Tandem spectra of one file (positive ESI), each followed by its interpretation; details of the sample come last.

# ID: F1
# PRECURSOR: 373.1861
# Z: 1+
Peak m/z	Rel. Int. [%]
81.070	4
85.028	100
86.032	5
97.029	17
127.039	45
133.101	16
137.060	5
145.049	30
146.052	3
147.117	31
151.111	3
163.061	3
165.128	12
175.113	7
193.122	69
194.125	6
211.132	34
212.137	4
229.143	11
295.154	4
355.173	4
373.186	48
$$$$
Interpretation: Ion formula C18H29O8+; adduct and structure open. (p = 0.99). Retention 3.4 min.

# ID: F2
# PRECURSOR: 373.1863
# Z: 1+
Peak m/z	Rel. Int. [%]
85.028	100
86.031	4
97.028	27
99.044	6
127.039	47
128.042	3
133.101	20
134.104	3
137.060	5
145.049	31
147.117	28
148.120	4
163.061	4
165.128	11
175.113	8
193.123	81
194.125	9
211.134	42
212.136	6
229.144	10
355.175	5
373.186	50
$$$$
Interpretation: Ion formula C18H29O8+; adduct and structure open. (p = 0.99). Retention 3.4 min.

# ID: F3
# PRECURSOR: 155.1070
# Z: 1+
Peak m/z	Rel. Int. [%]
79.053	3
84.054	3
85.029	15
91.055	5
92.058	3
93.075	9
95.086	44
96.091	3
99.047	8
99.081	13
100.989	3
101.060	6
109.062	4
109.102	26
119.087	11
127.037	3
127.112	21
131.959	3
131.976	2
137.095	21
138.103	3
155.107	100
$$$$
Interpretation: C9H15O2+; most likely C9H14O2 as [M+H]+. No structure assigned. (p = 0.96). Retention 3.4 min.
Ranked candidates for C9H14O2 [M+H]+: Octahydrocoumarin, trans-(-)-, O=C1CCC2CCCCC2O1, p=0.33; 5-pent-1-enyloxolan-2-one, CCCC=CC1CCC(=O)O1, p=0.18; 5-(3-methylbut-1-enyl)oxolan-2-one, CC(C)C=CC1CCC(=O)O1, p=0.05; 5-(2,2-dimethylcyclopropyl)oxolan-2-one, CC1(C)CC1C1CCC(=O)O1, p=0.03; something else, p=0.41

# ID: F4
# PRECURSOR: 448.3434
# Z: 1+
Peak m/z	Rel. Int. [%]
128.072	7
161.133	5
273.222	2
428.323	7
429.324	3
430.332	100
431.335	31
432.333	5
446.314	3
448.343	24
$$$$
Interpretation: Ion formula C27H46NO4+; adduct and structure open. (p = 1.00). Retention 3.4 min.

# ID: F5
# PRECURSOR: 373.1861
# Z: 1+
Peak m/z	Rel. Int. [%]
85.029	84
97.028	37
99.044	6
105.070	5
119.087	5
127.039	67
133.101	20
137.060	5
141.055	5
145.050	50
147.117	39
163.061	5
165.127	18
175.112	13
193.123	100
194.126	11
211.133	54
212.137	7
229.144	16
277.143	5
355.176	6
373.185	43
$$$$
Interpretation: Ion formula C18H29O8+; adduct and structure open. (p = 0.99). Retention 3.5 min.

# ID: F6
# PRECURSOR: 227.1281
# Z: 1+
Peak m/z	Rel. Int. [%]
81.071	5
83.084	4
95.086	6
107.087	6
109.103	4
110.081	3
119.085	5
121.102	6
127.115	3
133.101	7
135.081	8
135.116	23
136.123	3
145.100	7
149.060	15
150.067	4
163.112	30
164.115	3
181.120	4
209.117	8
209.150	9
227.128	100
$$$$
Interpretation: Ion formula C12H19O4+; adduct and structure open. (p = 0.99). Retention 3.5 min.

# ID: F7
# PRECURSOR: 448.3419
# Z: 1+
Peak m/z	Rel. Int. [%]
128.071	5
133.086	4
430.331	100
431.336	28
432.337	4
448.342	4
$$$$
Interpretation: Ion formula C27H46NO4+; adduct and structure open. (p = 1.00). Retention 3.5 min.

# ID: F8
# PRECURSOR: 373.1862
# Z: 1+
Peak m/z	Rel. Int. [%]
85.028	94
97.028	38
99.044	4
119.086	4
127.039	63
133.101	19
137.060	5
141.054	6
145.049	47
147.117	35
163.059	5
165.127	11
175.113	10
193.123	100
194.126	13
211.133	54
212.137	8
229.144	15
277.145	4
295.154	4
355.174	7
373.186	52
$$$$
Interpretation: Ion formula C18H29O8+; adduct and structure open. (p = 0.99). Retention 3.6 min.

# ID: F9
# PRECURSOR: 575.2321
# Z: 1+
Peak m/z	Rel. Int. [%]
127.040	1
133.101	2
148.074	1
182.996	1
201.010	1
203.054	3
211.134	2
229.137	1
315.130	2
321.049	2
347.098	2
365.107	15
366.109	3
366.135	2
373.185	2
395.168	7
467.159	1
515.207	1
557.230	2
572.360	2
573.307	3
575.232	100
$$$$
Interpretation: Ion formula C24H40NaO14+; adduct and structure open. (p = 0.95). Retention 3.6 min.

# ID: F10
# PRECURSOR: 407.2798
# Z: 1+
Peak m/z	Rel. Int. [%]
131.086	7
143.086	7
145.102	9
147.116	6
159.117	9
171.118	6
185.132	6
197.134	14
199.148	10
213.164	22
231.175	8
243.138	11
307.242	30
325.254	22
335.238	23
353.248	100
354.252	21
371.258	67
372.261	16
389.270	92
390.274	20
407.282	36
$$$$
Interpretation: Level 3: C24H38O5 | [M+H]+ | 3-alpha-7-beta-12-keto or isomer | CC(CCC(=O)O)C1CCC2C3C(O)CC4CC(O)CCC4(C)C3CC(=O)C12C. Retention 3.7 min.

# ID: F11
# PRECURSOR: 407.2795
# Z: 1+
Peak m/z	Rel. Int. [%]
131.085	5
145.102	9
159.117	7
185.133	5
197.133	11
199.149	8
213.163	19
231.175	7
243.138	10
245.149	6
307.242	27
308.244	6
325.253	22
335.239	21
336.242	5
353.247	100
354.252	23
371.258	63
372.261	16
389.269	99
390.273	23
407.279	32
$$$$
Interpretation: Level 3: C24H38O5 | [M+H]+ | 3-alpha-7-beta-12-keto or isomer | OC1CCC2(C)C(C1)CC(O)C1C2CC(=O)C2(C)C(C(C)CCC(=O)O)CCC12. Retention 3.7 min.

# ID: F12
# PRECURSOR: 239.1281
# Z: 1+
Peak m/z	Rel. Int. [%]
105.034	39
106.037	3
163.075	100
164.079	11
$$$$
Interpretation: C13H19O4+; most likely C13H18O4 as [M+H]+. No structure assigned. (p = 1.00). Retention 3.8 min.
Ranked candidates for C13H18O4 [M+H]+: 1-(2-hydroxypropoxy)propan-2-yl benzoate, CC(O)COCC(C)OC(=O)c1ccccc1, p=0.30; 3-(3-hydroxypropoxy)propyl benzoate, O=C(OCCCOCCCO)c1ccccc1, p=0.12; 2-(2-hydroxypropoxy)propyl benzoate, CC(O)COC(C)COC(=O)c1ccccc1, p=0.06; 1-(1-hydroxypropan-2-yloxy)propan-2-yl benzoate, CC(CO)OCC(C)OC(=O)c1ccccc1, p=0.06; 2-(1-hydroxypropan-2-yloxy)propyl benzoate, CC(CO)OC(C)COC(=O)c1ccccc1, p=0.03; something else, p=0.43

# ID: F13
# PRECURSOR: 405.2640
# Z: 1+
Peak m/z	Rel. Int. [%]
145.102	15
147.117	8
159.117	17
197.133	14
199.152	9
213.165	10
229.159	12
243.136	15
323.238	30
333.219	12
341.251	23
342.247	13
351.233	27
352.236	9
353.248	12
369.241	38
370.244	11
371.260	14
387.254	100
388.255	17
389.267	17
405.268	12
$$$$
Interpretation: Ion formula C24H37O5+; adduct and structure open. (p = 1.00). Retention 3.8 min.

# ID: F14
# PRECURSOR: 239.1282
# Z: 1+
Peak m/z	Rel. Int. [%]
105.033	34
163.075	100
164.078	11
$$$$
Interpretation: C13H19O4+; most likely C13H18O4 as [M+H]+. No structure assigned. Likely class: Benzene and substituted derivatives. (p = 1.00). Retention 3.8 min.
Ranked candidates for C13H18O4 [M+H]+: 1-(2-hydroxypropoxy)propan-2-yl benzoate, CC(O)COCC(C)OC(=O)c1ccccc1, p=0.30; 3-(3-hydroxypropoxy)propyl benzoate, O=C(OCCCOCCCO)c1ccccc1, p=0.12; 2-(2-hydroxypropoxy)propyl benzoate, CC(O)COC(C)COC(=O)c1ccccc1, p=0.06; 1-(1-hydroxypropan-2-yloxy)propan-2-yl benzoate, CC(CO)OCC(C)OC(=O)c1ccccc1, p=0.06; 2-(1-hydroxypropan-2-yloxy)propyl benzoate, CC(CO)OC(C)COC(=O)c1ccccc1, p=0.03; something else, p=0.43

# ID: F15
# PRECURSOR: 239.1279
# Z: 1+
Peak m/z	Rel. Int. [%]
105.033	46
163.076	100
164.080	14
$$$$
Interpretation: C13H19O4+; most likely C13H18O4 as [M+H]+. No structure assigned. Likely class: Benzene and substituted derivatives. (p = 1.00). Retention 3.8 min.
Ranked candidates for C13H18O4 [M+H]+: 1-(2-hydroxypropoxy)propan-2-yl benzoate, CC(O)COCC(C)OC(=O)c1ccccc1, p=0.30; 3-(3-hydroxypropoxy)propyl benzoate, O=C(OCCCOCCCO)c1ccccc1, p=0.12; 2-(2-hydroxypropoxy)propyl benzoate, CC(O)COC(C)COC(=O)c1ccccc1, p=0.06; 1-(1-hydroxypropan-2-yloxy)propan-2-yl benzoate, CC(CO)OCC(C)OC(=O)c1ccccc1, p=0.06; 2-(1-hydroxypropan-2-yloxy)propyl benzoate, CC(CO)OC(C)COC(=O)c1ccccc1, p=0.03; something else, p=0.43

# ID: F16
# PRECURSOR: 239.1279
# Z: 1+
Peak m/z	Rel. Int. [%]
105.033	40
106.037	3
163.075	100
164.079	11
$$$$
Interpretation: C13H19O4+; most likely C13H18O4 as [M+H]+. No structure assigned. Likely class: Benzene and substituted derivatives. (p = 1.00). Retention 3.9 min.
Ranked candidates for C13H18O4 [M+H]+: 1-(2-hydroxypropoxy)propan-2-yl benzoate, CC(O)COCC(C)OC(=O)c1ccccc1, p=0.30; 3-(3-hydroxypropoxy)propyl benzoate, O=C(OCCCOCCCO)c1ccccc1, p=0.12; 2-(2-hydroxypropoxy)propyl benzoate, CC(O)COC(C)COC(=O)c1ccccc1, p=0.06; 1-(1-hydroxypropan-2-yloxy)propan-2-yl benzoate, CC(CO)OCC(C)OC(=O)c1ccccc1, p=0.06; 2-(1-hydroxypropan-2-yloxy)propyl benzoate, CC(CO)OC(C)COC(=O)c1ccccc1, p=0.03; something else, p=0.43

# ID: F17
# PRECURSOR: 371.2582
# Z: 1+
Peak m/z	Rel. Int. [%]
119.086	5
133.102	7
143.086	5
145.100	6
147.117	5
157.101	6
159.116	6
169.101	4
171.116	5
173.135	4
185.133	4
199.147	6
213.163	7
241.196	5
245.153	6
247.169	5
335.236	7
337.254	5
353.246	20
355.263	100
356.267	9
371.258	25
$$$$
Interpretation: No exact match. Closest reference: cholic acid, CC(CCC(=O)O)C1CCC2C3C(O)CC4CC(O)CCC4(C)C3CC(O)C12C ([M+H-2H2O]+ 373.2737), shifted by -2.0157 (-H2). Ion formula C24H35O3+. Treat the relationship as a lead only. Retention 3.9 min.

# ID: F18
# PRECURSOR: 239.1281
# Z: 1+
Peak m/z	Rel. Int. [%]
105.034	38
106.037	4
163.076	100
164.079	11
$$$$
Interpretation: C13H19O4+; most likely C13H18O4 as [M+H]+. No structure assigned. (p = 1.00). Retention 3.9 min.
Ranked candidates for C13H18O4 [M+H]+: 1-(2-hydroxypropoxy)propan-2-yl benzoate, CC(O)COCC(C)OC(=O)c1ccccc1, p=0.30; 3-(3-hydroxypropoxy)propyl benzoate, O=C(OCCCOCCCO)c1ccccc1, p=0.12; 2-(2-hydroxypropoxy)propyl benzoate, CC(O)COC(C)COC(=O)c1ccccc1, p=0.06; 1-(1-hydroxypropan-2-yloxy)propan-2-yl benzoate, CC(CO)OCC(C)OC(=O)c1ccccc1, p=0.06; 2-(1-hydroxypropan-2-yloxy)propyl benzoate, CC(CO)OC(C)COC(=O)c1ccccc1, p=0.03; something else, p=0.43

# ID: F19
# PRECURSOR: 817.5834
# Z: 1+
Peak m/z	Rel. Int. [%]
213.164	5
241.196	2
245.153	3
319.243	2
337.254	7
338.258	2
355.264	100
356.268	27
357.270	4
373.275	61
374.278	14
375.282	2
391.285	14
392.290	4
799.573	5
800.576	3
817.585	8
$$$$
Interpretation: Ion formula C48H81O10+; adduct and structure open. (p = 1.00). Retention 3.9 min.
Ranked candidates for C24H40O5 [2M+H]+: cholic acid, CC(CCC(=O)O)C1CCC2C3C(O)CC4CC(O)CCC4(C)C3CC(O)C12C, p=0.30; something else, p=0.70

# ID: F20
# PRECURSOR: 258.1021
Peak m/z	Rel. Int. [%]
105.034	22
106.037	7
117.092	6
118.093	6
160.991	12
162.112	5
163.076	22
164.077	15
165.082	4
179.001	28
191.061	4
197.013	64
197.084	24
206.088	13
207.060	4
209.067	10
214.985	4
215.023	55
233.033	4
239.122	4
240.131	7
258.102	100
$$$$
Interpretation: Unknown. Retention 3.9 min.

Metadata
Organism or sample type: Homo sapiens
Instrument: maXis
Preparation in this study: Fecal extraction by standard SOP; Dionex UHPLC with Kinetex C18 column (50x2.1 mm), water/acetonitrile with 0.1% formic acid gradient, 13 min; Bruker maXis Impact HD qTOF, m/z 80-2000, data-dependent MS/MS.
Run details: material: feces
Dataset: Danone fermentation study
